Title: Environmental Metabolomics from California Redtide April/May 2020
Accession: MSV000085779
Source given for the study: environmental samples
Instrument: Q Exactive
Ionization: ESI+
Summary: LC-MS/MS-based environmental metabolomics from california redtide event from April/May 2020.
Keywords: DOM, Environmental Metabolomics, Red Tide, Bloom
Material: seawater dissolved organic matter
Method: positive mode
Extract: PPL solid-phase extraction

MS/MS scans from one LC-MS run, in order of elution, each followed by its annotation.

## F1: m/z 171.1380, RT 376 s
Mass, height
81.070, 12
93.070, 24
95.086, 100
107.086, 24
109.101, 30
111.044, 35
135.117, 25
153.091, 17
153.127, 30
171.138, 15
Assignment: Ion C10H19O2+, likely [M+H]+ of C10H18O2; structure open. Confidence 0.97.
Chance of each structure for C10H18O2 [M+H]+: 21% 3-propan-2-ylheptane-2,6-dione, CC(=O)CCC(C(C)=O)C(C)C; 8% delta-Decalactone, CCCCCC1CCCC(=O)O1; 4% decane-2,9-dione, CC(=O)CCCCCCC(C)=O; 67% not listed
Annotated peaks: m/z 171.138 precursor; m/z 153.127 C10H17O+ loss of H2O; m/z 135.117 C10H15+ loss of 2 H2O; m/z 109.101 C8H13+ loss of C2H6O2; m/z 107.086 C8H11+ loss of C2H8O2; m/z 95.086 C7H11+ loss of C3H8O2; m/z 93.070 C7H9+ loss of C3H10O2; m/z 81.070 C6H9+ loss of C4H10O2

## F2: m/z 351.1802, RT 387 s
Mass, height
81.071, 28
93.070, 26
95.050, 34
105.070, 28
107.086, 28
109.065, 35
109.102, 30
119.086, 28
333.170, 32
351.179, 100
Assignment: Ion formula C19H27O6+; adduct and structure open. Confidence 1.00.
Annotated peaks: m/z 351.179 precursor; m/z 333.170 C19H25O5+ loss of H2O; m/z 119.086 C9H11+; m/z 109.102 C8H13+; m/z 109.065 C7H9O+; m/z 107.086 C8H11+; m/z 105.070 C8H9+; m/z 95.050 C6H7O+; m/z 93.070 C7H9+; m/z 81.071 C6H9+

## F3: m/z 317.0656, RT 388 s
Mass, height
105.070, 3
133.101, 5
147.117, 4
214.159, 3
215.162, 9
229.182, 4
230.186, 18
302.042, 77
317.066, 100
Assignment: Ion formula C16H13O7+; adduct and structure open. Confidence 0.99.
Annotated peaks: m/z 317.066 precursor; m/z 302.042 C15H10O7+•; m/z 105.070 C8H9+

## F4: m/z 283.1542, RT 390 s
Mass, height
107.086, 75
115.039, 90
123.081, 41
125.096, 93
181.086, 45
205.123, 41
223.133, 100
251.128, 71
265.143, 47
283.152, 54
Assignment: Unassigned.

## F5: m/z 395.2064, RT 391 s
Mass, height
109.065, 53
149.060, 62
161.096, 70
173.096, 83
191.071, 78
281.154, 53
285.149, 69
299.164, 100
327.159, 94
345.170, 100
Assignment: Not annotated.

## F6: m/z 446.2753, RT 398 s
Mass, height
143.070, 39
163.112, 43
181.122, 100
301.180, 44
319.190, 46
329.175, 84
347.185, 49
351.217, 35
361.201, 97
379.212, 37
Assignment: Ion C22H40NO8+, likely [M+NH4]+ of C22H36O8; structure open. Confidence 0.93.
Annotated peaks: m/z 379.212 C21H31O6+ loss of CH9NO2; m/z 361.201 C21H29O5+ loss of CH11NO3; m/z 351.217 C20H31O5+ loss of C2H9NO3; m/z 347.185 C20H27O5+ loss of C2H13NO3; m/z 329.175 C20H25O4+; m/z 319.190 C19H27O4+; m/z 301.180 C19H25O3+; m/z 181.122 C11H17O2+; m/z 163.112 C11H15O+; m/z 143.070 C7H11O3+

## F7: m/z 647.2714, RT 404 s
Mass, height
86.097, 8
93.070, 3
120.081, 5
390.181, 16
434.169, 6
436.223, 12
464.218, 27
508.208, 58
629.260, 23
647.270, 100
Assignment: Ion C34H39N4O9+, likely [M+H]+ of C34H38N4O9; structure open. Class: Tetrapyrroles and derivatives. Confidence 0.97.
Annotated peaks: m/z 647.270 precursor; m/z 629.260 C34H37N4O8+ loss of H2O; m/z 508.208 C27H30N3O7+; m/z 464.218 C26H30N3O5+; m/z 436.223 C25H30N3O4+; m/z 390.181 C23H24N3O3+; m/z 120.081 C8H10N+; m/z 93.070 C7H9+; m/z 86.097 C5H12N+

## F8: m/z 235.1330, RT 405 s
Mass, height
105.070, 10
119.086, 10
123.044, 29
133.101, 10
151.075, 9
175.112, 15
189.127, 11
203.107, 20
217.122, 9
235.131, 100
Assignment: No annotation.

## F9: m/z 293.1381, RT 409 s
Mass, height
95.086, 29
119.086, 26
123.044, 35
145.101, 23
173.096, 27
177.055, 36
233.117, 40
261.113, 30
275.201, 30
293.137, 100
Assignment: Not annotated.

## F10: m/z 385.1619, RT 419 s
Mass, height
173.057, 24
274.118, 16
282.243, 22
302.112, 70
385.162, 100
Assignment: Ion C20H26NaO6+, likely [M+Na]+ of C20H26O6; structure open. Confidence 0.94.
Chance of each structure for C20H26O6 [M+Na]+: 6% Enmein, C=C1C(=O)C23CC1CCC2C12COC(O)C1C(C)(C)C(O)CC2OC3=O; 4% Secoisolariciresinol, COc1cc(CC(CO)C(CO)Cc2ccc(O)c(OC)c2)ccc1O; 90% not listed
Annotated peaks: m/z 385.162 precursor; m/z 302.112 C15H19NaO5+•; m/z 274.118 C14H19NaO4+•; m/z 173.057 C9H10NaO2+

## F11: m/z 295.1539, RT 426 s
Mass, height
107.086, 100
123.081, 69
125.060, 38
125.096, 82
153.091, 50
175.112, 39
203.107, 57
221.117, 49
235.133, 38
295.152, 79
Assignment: Unknown.

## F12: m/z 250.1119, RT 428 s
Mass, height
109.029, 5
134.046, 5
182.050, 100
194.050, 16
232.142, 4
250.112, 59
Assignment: Ion formula C11H16N5S+; adduct and structure open. Confidence 1.00.
Annotated peaks: m/z 250.112 precursor; m/z 194.050 C7H8N5S+ loss of C4H8; m/z 182.050 C6H8N5S+ loss of C5H8; m/z 134.046 C5H4N5+

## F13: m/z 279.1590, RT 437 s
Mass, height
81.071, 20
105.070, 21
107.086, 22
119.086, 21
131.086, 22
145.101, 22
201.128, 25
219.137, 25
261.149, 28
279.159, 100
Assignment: Ion C16H23O4+, likely [M+H]+ of C16H22O4; structure open. Confidence 0.88.
Annotated peaks: m/z 279.159 precursor; m/z 261.149 C16H21O3+ loss of H2O; m/z 219.137 C14H19O2+ loss of C2H4O2; m/z 201.128 C14H17O+ loss of C2H6O3; m/z 119.086 C9H11+; m/z 107.086 C8H11+; m/z 105.070 C8H9+; m/z 81.071 C6H9+

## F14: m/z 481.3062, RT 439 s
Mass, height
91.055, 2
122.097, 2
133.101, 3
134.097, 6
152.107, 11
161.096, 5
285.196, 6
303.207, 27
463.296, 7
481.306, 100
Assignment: Ion formula C29H41N2O4+; adduct and structure open. Confidence 0.98.
Annotated peaks: m/z 481.306 precursor; m/z 463.296 C29H39N2O3+ loss of H2O; m/z 303.207 C18H27N2O2+; m/z 285.196 C18H25N2O+; m/z 161.096 C11H13O+; m/z 152.107 C9H14NO+; m/z 134.097 C9H12N+; m/z 122.097 C8H12N+; m/z 91.055 C7H7+

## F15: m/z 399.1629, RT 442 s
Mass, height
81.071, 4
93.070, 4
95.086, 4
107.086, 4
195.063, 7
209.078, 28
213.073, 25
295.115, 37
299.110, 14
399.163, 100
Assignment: Ion C17H28NaO9+, likely [M+Na]+ of C17H28O9; structure open. Class: Carboxylic acids and derivatives. Confidence 0.98.
Chance of each structure for C17H28O9 [M+Na]+: 15% COC(=O)CC(C)OC(=O)CC(C)OC(=O)CC(C)OC(=O)CC(C)O (in silico); 85% not listed
Annotated peaks: m/z 399.163 precursor; m/z 299.110 C12H20NaO7+; m/z 295.115 C13H20NaO6+; m/z 213.073 C8H14NaO5+; m/z 209.078 C9H14NaO4+; m/z 195.063 C8H12NaO4+; m/z 107.086 C8H11+; m/z 95.086 C7H11+; m/z 93.070 C7H9+; m/z 81.071 C6H9+

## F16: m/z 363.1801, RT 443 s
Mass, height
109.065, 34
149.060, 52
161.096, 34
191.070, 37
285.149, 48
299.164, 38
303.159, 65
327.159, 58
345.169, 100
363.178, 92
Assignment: Unknown.

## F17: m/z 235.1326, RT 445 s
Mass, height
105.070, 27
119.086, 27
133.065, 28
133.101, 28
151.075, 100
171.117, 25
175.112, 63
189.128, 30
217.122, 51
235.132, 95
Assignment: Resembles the [M+H-H2O]+ spectrum of artemisinin (CC1CCC2C(C)C(=O)OC3OC4(C)CCC1C32OO4, m/z 265.1434); the precursor differs by -CH2O. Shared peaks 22, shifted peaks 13. That gives C14H19O3+. The link is tentative.
Annotated peaks: m/z 235.132 precursor; m/z 217.122 C14H17O2+ loss of H2O; m/z 189.128 C13H17O+ loss of CH2O2; m/z 175.112 C12H15O+ loss of C2H4O2; m/z 171.117 C13H15+ loss of CH2O2 + H2O; m/z 151.075 C9H11O2+ loss of C5H8O; m/z 133.065 C9H9O+; m/z 119.086 C9H11+; m/z 105.070 C8H9+

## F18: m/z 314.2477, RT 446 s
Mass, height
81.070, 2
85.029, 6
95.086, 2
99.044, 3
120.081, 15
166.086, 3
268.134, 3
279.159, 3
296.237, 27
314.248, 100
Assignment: Ion formula probably C21H32NO+. Confidence 0.79.
Annotated peaks: m/z 314.248 precursor; m/z 296.237 C21H30N+ loss of H2O; m/z 120.081 C8H10N+; m/z 95.086 C7H11+; m/z 81.070 C6H9+

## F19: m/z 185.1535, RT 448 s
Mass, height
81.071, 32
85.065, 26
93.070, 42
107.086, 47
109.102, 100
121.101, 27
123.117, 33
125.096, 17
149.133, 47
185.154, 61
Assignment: Ion C11H21O2+, likely [M+H]+ of C11H20O2; structure open. Confidence 0.89.
Annotated peaks: m/z 185.154 precursor; m/z 149.133 C11H17+ loss of 2 H2O; m/z 125.096 C8H13O+ loss of C3H8O; m/z 123.117 C9H15+ loss of C2H6O2; m/z 109.102 C8H13+ loss of C3H8O2; m/z 107.086 C8H11+ loss of C3H10O2; m/z 93.070 C7H9+ loss of C4H12O2; m/z 85.065 C5H9O+; m/z 81.071 C6H9+

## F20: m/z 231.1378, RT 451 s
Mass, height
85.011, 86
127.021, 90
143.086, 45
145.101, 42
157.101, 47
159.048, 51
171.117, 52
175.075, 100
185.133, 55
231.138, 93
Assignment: Ion formula C15H19O2+; adduct and structure open. Confidence 1.00.
Annotated peaks: m/z 231.138 precursor; m/z 185.133 C14H17+ loss of CH2O2; m/z 175.075 C11H11O2+ loss of C4H8; m/z 171.117 C13H15+ loss of C2H4O2; m/z 157.101 C12H13+ loss of C3H6O2; m/z 143.086 C11H11+ loss of C4H8O2

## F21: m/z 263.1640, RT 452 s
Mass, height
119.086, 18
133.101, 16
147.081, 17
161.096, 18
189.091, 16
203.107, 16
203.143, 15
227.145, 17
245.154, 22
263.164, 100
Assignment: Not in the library, but it fragments like 8-[3-oxo-2-[(E)-pent-2-enyl]cyclopenten-1-yl]octanoic acid (CCC=CCC1=C(CCCCCCCC(=O)O)CCC1=O) offset by -30.0470 = -C2H6. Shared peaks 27, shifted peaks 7. That gives C16H22O3 ([M+H]+). The scaffold is a hypothesis.
Annotated peaks: m/z 263.164 precursor; m/z 245.154 C16H21O2+ loss of H2O; m/z 203.107 C13H15O2+ loss of C3H8O; m/z 189.091 C12H13O2+ loss of C4H10O; m/z 161.096 C11H13O+; m/z 147.081 C10H11O+; m/z 119.086 C9H11+

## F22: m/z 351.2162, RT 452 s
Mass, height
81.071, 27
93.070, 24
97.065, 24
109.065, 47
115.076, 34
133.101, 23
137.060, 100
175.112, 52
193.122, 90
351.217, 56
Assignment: Ion C20H31O5+, likely [M+H]+ of C20H30O5; structure open. Confidence 0.73.
Annotated peaks: m/z 351.217 precursor; m/z 193.122 C12H17O2+; m/z 175.112 C12H15O+; m/z 137.060 C8H9O2+; m/z 115.076 C6H11O2+; m/z 109.065 C7H9O+; m/z 97.065 C6H9O+; m/z 93.070 C7H9+; m/z 81.071 C6H9+

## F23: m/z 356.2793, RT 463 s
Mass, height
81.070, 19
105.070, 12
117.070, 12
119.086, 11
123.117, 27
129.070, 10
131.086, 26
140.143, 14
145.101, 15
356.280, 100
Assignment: Ion formula C20H38NO4+; adduct and structure open. Confidence 0.91.
Annotated peaks: m/z 356.280 precursor; m/z 140.143 C9H18N+; m/z 129.070 C10H9+; m/z 123.117 C9H15+; m/z 119.086 C9H11+; m/z 117.070 C9H9+; m/z 105.070 C8H9+; m/z 81.070 C6H9+

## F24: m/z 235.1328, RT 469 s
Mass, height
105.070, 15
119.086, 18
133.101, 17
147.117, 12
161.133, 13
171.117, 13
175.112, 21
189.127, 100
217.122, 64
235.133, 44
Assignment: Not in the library, but it fragments like Damsin (C=C1C(=O)OC2C1CCC(C)C1CCC(=O)C12C) offset by -14.0157 = -CH2. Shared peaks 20, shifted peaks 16. Likely C14H18O3, observed as [M+H]+. Suggests one CH2 fewer (demethylated form or lower homolog). Treat the relationship as a lead only.
Annotated peaks: m/z 235.133 precursor; m/z 217.122 C14H17O2+ loss of H2O; m/z 189.127 C13H17O+ loss of CH2O2; m/z 175.112 C12H15O+ loss of C2H4O2; m/z 171.117 C13H15+ loss of CH2O2 + H2O; m/z 161.133 C12H17+ loss of C2H2O3; m/z 147.117 C11H15+ loss of C3H4O3; m/z 119.086 C9H11+; m/z 105.070 C8H9+

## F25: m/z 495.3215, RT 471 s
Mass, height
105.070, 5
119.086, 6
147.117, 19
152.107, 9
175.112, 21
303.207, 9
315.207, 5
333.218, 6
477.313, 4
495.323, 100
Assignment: Ion formula C30H43N2O4+; adduct and structure open. Confidence 0.99.
Annotated peaks: m/z 495.323 precursor; m/z 477.313 C30H41N2O3+ loss of H2O; m/z 333.218 C19H29N2O3+; m/z 315.207 C19H27N2O2+; m/z 303.207 C18H27N2O2+; m/z 175.112 C12H15O+; m/z 152.107 C9H14NO+; m/z 147.117 C11H15+; m/z 119.086 C9H11+; m/z 105.070 C8H9+

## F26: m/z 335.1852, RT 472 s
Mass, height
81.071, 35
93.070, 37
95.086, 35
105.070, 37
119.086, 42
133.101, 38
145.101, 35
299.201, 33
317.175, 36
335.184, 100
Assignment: Ion formula C19H27O5+; adduct and structure open. Confidence 0.99.
Annotated peaks: m/z 335.184 precursor; m/z 317.175 C19H25O4+ loss of H2O; m/z 119.086 C9H11+; m/z 105.070 C8H9+; m/z 95.086 C7H11+; m/z 93.070 C7H9+; m/z 81.071 C6H9+

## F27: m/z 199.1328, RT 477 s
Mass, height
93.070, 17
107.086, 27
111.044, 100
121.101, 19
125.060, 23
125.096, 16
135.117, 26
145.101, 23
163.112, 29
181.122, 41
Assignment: Ion C11H19O3+, likely [M+H]+ of C11H18O3; structure open. Confidence 0.94.
Annotated peaks: m/z 181.122 C11H17O2+ loss of H2O; m/z 163.112 C11H15O+ loss of 2 H2O; m/z 135.117 C10H15+ loss of CH2O2 + H2O; m/z 125.096 C8H13O+ loss of C3H6O2; m/z 125.060 C7H9O2+ loss of C4H10O; m/z 111.044 C6H7O2+ loss of C5H12O; m/z 107.086 C8H11+ loss of C3H8O3; m/z 93.070 C7H9+

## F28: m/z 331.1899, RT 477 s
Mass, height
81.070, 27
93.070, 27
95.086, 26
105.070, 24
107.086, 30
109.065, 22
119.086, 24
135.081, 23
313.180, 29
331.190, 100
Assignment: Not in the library, but it fragments like 4-Androsten-11beta-ol-3,17-dione (CC12CC(O)C3C(CCC4=CC(=O)CCC43C)C1CCC2=O) offset by +27.9949 = +CO. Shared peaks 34, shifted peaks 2. Formula C20H26O4, [M+H]+. The formula is firmer than the structure.
Annotated peaks: m/z 331.190 precursor; m/z 119.086 C9H11+; m/z 109.065 C7H9O+; m/z 107.086 C8H11+; m/z 105.070 C8H9+; m/z 95.086 C7H11+; m/z 93.070 C7H9+; m/z 81.070 C6H9+

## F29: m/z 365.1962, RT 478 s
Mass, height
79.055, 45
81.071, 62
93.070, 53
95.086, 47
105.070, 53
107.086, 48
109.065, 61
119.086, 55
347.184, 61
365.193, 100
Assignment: No annotation.

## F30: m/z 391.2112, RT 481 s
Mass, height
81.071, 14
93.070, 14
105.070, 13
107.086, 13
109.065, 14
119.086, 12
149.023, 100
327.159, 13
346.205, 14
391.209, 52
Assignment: No annotation.

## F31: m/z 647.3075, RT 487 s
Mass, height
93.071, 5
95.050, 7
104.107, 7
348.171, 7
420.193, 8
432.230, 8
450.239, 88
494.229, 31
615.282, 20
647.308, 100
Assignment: Ion C35H43N4O8+, likely [M+H]+ of C35H42N4O8; structure open. Confidence 0.90.
Annotated peaks: m/z 647.308 precursor; m/z 615.282 C34H39N4O7+ loss of CH4O; m/z 494.229 C27H32N3O6+; m/z 450.239 C26H32N3O4+; m/z 420.193 C24H26N3O4+; m/z 348.171 C21H22N3O2+; m/z 104.107 C5H14NO+; m/z 95.050 C6H7O+; m/z 93.071 C7H9+

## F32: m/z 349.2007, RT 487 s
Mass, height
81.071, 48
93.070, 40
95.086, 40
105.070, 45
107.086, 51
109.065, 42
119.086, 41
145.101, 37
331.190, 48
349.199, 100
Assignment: Ion C20H29O5+, likely [M+H]+ of C20H28O5; structure open. Confidence 0.85.
Annotated peaks: m/z 349.199 precursor; m/z 331.190 C20H27O4+ loss of H2O; m/z 119.086 C9H11+; m/z 109.065 C7H9O+; m/z 107.086 C8H11+; m/z 105.070 C8H9+; m/z 95.086 C7H11+; m/z 93.070 C7H9+; m/z 81.071 C6H9+

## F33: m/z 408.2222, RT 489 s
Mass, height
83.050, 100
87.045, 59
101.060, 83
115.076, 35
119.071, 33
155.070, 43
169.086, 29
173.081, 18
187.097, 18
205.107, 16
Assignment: Ion C18H34NO9+, likely [M+NH4]+ of C18H30O9; structure open. Confidence 0.97.
Annotated peaks: m/z 205.107 C9H17O5+; m/z 187.097 C9H15O4+; m/z 173.081 C8H13O4+; m/z 169.086 C9H13O3+; m/z 155.070 C8H11O3+; m/z 119.071 C5H11O3+; m/z 115.076 C6H11O2+; m/z 101.060 C5H9O2+; m/z 87.045 C4H7O2+; m/z 83.050 C5H7O+

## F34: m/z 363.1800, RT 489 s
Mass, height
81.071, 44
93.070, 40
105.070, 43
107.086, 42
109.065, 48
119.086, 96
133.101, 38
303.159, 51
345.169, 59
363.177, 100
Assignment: No confident match or formula.

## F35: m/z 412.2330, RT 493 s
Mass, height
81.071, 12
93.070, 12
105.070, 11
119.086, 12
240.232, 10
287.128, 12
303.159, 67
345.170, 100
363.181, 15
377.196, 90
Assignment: Ion C21H34NO7+, likely [M+NH4]+ of C21H30O7; structure open. Confidence 0.91.
Annotated peaks: m/z 377.196 C21H29O6+ loss of H2O + NH3; m/z 363.181 C20H27O6+ loss of CH7NO; m/z 345.170 C20H25O5+ loss of CH9NO2; m/z 303.159 C18H23O4+; m/z 240.232 C15H30NO+; m/z 119.086 C9H11+; m/z 105.070 C8H9+; m/z 93.070 C7H9+; m/z 81.071 C6H9+

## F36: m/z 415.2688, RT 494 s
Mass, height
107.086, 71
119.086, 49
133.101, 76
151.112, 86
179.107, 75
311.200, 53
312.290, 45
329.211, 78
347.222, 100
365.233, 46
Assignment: Ion C22H39O7+, likely [M+H]+ of C22H38O7; structure open. Confidence 0.93.
Annotated peaks: m/z 365.233 C21H33O5+ loss of CH6O2; m/z 347.222 C21H31O4+ loss of CH8O3; m/z 329.211 C21H29O3+ loss of CH10O4; m/z 311.200 C21H27O2+; m/z 179.107 C11H15O2+; m/z 151.112 C10H15O+; m/z 119.086 C9H11+; m/z 107.086 C8H11+

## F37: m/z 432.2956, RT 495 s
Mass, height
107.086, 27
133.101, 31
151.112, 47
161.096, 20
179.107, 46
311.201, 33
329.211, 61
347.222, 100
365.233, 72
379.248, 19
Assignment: Ion C22H42NO7+, likely [M+NH4]+ of C22H38O7; structure open. Confidence 0.93.
Annotated peaks: m/z 379.248 C22H35O5+ loss of 2 H2O + NH3; m/z 365.233 C21H33O5+ loss of CH9NO2; m/z 347.222 C21H31O4+ loss of CH11NO3; m/z 329.211 C21H29O3+; m/z 179.107 C11H15O2+; m/z 161.096 C11H13O+; m/z 151.112 C10H15O+; m/z 107.086 C8H11+

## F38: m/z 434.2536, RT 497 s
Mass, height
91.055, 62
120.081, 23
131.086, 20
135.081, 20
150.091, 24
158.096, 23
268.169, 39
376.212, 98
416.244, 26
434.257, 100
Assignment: Ion C24H36NO6+, likely [M+H]+ of C24H35NO6; structure open. Confidence 0.88.
Annotated peaks: m/z 434.257 precursor; m/z 416.244 C24H34NO5+ loss of H2O; m/z 376.212 C21H30NO5+ loss of C3H6O; m/z 268.169 C18H22NO+; m/z 158.096 C11H12N+; m/z 150.091 C9H12NO+; m/z 120.081 C8H10N+; m/z 91.055 C7H7+
